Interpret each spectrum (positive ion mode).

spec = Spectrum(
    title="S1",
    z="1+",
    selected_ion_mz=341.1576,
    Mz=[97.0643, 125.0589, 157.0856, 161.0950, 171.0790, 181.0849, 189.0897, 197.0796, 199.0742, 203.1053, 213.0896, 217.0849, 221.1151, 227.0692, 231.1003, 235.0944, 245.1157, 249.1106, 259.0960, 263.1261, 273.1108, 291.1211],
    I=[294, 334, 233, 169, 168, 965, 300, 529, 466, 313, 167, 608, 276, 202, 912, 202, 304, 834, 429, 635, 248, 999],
    ion=["C6H9O+", "C7H9O2+", "C8H13O3+", "C11H13O+", "C12H11O+", "C10H13O3+", "C12H13O2+", "C10H13O4+", "", "C13H15O2+", "C14H13O2+", "", "C13H17O3+", "C14H11O3+", "C14H15O3+", "C13H15O4+", "C15H17O3+ loss of C2H8O4", "C14H17O4+ loss of C3H8O3", "", "C15H19O4+ loss of C2H6O3", "C16H17O4+ loss of CH8O3", "C16H19O5+ loss of CH6O2"]
)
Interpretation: Ion C17H25O7+, likely [M+H]+ of C17H24O7; structure open. (p = 0.97). RT = 6.7 min

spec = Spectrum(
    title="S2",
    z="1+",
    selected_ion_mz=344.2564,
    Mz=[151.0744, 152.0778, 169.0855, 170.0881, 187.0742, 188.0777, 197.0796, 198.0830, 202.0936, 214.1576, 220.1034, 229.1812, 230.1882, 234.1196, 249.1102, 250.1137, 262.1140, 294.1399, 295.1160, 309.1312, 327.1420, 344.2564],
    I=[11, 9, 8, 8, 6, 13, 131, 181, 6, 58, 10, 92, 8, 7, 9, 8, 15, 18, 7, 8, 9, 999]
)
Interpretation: Unknown. RT = 6.7 min

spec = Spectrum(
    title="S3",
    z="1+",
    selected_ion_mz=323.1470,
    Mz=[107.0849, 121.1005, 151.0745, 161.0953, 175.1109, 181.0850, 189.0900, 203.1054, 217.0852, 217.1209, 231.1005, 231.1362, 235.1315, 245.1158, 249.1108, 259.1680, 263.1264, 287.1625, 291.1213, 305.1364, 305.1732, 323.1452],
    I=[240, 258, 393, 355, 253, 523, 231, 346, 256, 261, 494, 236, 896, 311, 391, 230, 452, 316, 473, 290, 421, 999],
    ion=["C8H11+", "C9H13+", "C9H11O2+", "C11H13O+", "C12H15O+", "C10H13O3+", "C12H13O2+", "C13H15O2+", "C13H13O3+", "C14H17O2+", "C14H15O3+ loss of C3H8O3", "C15H19O2+ loss of C2H4O4", "C14H19O3+ loss of C3H4O3", "C15H17O3+ loss of C2H6O3", "C14H17O4+ loss of C3H6O2", "", "C15H19O4+ loss of C2H4O2", "", "C16H19O5+ loss of CH4O", "C17H21O5+ loss of H2O", "", "precursor"]
)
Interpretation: Ion formula C17H23O6+; adduct and structure open. (p = 0.99). RT = 6.7 min

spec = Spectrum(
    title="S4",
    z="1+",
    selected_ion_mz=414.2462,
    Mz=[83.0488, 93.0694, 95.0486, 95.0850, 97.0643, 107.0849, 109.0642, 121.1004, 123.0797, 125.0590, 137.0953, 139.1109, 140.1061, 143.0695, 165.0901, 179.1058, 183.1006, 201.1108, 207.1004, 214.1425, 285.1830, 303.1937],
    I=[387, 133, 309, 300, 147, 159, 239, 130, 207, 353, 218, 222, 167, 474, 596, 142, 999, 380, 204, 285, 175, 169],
    ion=["C5H7O+", "C7H9+", "C6H7O+", "C7H11+", "C6H9O+", "C8H11+", "C7H9O+", "C9H13+", "C8H11O+", "C7H9O2+", "C9H13O+", "C9H15O+", "C8H14NO+", "C7H11O3+", "C10H13O2+", "C11H15O2+", "C10H15O3+", "C10H17O4+", "C12H15O3+", "C11H20NO3+", "C19H25O2+", "C19H27O3+"]
)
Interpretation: Ion formula C21H36NO7+; adduct and structure open. (p = 1.00). RT = 6.7 min

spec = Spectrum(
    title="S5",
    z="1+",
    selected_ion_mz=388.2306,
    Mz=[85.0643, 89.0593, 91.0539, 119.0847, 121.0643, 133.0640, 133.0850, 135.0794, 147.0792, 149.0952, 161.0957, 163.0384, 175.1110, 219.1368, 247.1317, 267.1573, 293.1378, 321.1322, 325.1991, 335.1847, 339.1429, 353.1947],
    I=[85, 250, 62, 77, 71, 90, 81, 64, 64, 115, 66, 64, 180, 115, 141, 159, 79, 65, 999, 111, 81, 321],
    ion=["C5H9O+", "C4H9O2+", "C7H7+", "C9H11+", "C8H9O+", "C9H9O+", "C6H13O3+", "C9H11O+", "C10H11O+", "C10H13O+", "C11H13O+", "C9H7O3+", "C12H15O+", "", "", "C15H23O4+", "", "", "C18H29O5+ loss of CH5NO2", "", "", "C19H29O6+ loss of H2O + NH3"]
)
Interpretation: Ion C19H34NO7+, likely [M+NH4]+ of C19H30O7; structure open. (p = 0.94). RT = 6.7 min

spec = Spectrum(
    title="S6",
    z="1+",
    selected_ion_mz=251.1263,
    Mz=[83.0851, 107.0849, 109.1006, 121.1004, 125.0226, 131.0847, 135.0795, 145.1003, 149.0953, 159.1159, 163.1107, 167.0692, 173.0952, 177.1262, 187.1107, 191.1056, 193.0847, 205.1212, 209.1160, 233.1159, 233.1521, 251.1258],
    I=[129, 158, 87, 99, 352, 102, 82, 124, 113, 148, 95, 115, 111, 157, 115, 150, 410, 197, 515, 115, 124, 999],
    ion=["C6H11+", "C8H11+", "C8H13+", "C9H13+", "C6H5O3+", "C10H11+", "C9H11O+", "C11H13+", "C10H13O+", "C12H15+ loss of C2H4O4", "C11H15O+ loss of C3H4O3", "C9H11O3+ loss of C5H8O", "C12H13O+ loss of C2H6O3", "C12H17O+ loss of C2H2O3", "C13H15O+ loss of CH2O2 + H2O", "C12H15O2+ loss of C2H4O2", "C11H13O3+ loss of C3H6O", "C13H17O2+ loss of CH2O2", "C12H17O3+ loss of C2H2O", "C14H17O3+ loss of H2O", "", "precursor"]
)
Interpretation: Ion formula C14H19O4+; adduct and structure open. (p = 1.00). RT = 6.7 min

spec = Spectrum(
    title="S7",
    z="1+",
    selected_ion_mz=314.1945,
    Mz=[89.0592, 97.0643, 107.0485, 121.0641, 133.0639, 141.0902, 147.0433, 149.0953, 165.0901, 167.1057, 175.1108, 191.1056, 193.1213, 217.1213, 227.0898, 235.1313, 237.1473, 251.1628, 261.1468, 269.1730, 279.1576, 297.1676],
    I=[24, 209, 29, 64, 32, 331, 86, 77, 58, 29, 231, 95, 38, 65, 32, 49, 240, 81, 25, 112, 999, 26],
    ion=["", "C6H9O+", "", "C8H9O+", "", "C8H13O2+", "C9H7O2+", "C10H13O+", "C10H13O2+", "", "", "", "", "C14H17O2+ loss of C2H11NO3", "", "C14H19O3+ loss of C2H9NO2", "C14H21O3+ loss of C2H7NO2", "C15H23O3+ loss of CH5NO2", "", "C15H25O4+ loss of CH3NO", "C16H23O4+ loss of H2O + NH3", ""]
)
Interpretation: Ion C16H28NO5+, likely [M+NH4]+ of C16H24O5; structure open. (p = 0.99). RT = 6.8 min

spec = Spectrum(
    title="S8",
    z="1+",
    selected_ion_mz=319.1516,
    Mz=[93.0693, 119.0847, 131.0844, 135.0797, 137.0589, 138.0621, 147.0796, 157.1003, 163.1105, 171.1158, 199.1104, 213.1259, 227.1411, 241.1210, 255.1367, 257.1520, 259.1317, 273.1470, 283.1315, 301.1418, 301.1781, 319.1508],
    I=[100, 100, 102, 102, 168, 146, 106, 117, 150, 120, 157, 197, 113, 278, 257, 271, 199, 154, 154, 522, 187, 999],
    ion=["C7H9+", "C9H11+", "C10H11+", "C9H11O+", "C8H9O2+", "", "C10H11O+", "C12H13+", "C11H15O+", "C13H15+", "C14H15O+", "C15H17O+", "C16H19O+ loss of C2H4O4", "C16H17O2+ loss of C2H6O3", "C17H19O2+ loss of CH2O2 + H2O", "C17H21O2+ loss of CH2O3", "C16H19O3+ loss of C2H4O2", "C17H21O3+ loss of CH2O2", "C18H19O3+ loss of 2 H2O", "C18H21O4+ loss of H2O", "", "precursor"]
)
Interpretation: Ion C18H23O5+, likely [M+H]+ of C18H22O5; structure open. (p = 0.86). RT = 6.8 min

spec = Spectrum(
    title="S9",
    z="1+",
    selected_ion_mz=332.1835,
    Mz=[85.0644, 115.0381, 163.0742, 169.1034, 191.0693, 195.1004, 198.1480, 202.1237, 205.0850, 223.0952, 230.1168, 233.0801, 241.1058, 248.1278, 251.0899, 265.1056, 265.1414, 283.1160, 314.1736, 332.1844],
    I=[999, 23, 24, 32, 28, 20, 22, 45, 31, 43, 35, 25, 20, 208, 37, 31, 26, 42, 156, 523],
    ion=["C5H9O+", "", "", "", "", "", "", "", "", "C12H15O4+", "", "", "", "", "", "", "", "", "C19H24NO3+ loss of H2O", "precursor"]
)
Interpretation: Ion formula C19H26NO4+; adduct and structure open. (p = 0.97). RT = 6.8 min

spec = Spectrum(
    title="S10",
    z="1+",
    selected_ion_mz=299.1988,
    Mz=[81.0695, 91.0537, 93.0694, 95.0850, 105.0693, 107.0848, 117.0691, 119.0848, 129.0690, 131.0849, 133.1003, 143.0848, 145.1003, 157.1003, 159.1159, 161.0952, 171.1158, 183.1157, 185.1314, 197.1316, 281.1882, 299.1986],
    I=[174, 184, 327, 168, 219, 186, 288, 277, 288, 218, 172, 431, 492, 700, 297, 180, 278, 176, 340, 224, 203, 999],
    ion=["C6H9+", "C7H7+", "C7H9+", "C7H11+", "C8H9+", "C8H11+", "C9H9+", "C9H11+", "C10H9+", "C10H11+", "C10H13+", "C11H11+", "C11H13+", "C12H13+", "C12H15+", "C11H13O+", "C13H15+", "C14H15+", "C14H17+", "C15H17+", "C20H25O+ loss of H2O", "precursor"]
)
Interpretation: Ion formula C20H27O2+; adduct and structure open. (p = 1.00). RT = 6.7 min

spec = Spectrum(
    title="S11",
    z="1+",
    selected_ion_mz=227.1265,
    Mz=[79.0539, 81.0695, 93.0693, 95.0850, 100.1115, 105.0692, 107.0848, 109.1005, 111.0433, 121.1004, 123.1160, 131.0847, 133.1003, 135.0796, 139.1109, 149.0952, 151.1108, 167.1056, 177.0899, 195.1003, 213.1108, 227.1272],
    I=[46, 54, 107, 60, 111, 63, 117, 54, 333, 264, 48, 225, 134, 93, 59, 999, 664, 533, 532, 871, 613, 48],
    ion=["C6H7+", "C6H9+", "C7H9+", "C7H11+", "", "C8H9+", "C8H11+", "C8H13+", "C6H7O2+", "C9H13+", "C9H15+", "C10H11+ loss of C2H8O4", "C10H13+ loss of C2H6O4", "C9H11O+ loss of C3H8O3", "C9H15O+ loss of C3H4O3", "C10H13O+ loss of C2H6O3", "C10H15O+ loss of C2H4O3", "C10H15O2+ loss of C2H4O2", "C11H13O2+ loss of CH6O2", "C11H15O3+ loss of CH4O", "C11H17O4+ loss of CH2", "precursor"]
)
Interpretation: Ion C12H19O4+, likely [M+H]+ of C12H18O4; structure open. (p = 0.99). RT = 6.8 min

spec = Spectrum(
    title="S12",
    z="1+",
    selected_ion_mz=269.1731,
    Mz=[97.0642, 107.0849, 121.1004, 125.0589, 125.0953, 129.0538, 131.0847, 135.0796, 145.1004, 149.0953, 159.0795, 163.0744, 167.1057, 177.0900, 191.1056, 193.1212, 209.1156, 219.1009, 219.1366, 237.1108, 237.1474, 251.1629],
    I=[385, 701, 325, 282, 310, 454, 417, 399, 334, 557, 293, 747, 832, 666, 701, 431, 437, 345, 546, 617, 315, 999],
    ion=["C6H9O+", "C8H11+", "C9H13+", "C7H9O2+", "C8H13O+", "C6H9O3+", "C10H11+", "C9H11O+", "C11H13+", "C10H13O+", "", "", "C10H15O2+", "", "C12H15O2+ loss of C3H10O2", "C12H17O2+ loss of C3H8O2", "C12H17O3+ loss of C3H8O", "", "C14H19O2+ loss of CH6O2", "", "C14H21O3+ loss of CH4O", "C15H23O3+ loss of H2O"]
)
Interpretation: Ion formula C15H25O4+; adduct and structure open. (p = 1.00). RT = 6.8 min

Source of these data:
Source given for the study: environmental samples
Mass spectrometer: Q Exactive
Preparation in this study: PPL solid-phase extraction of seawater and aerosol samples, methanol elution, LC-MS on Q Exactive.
Material: seawater dissolved organic matter
Time: bloom 3
Extract: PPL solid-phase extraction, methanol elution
Title: IIN - MART2018 Sea Spray Aerosol
Accession: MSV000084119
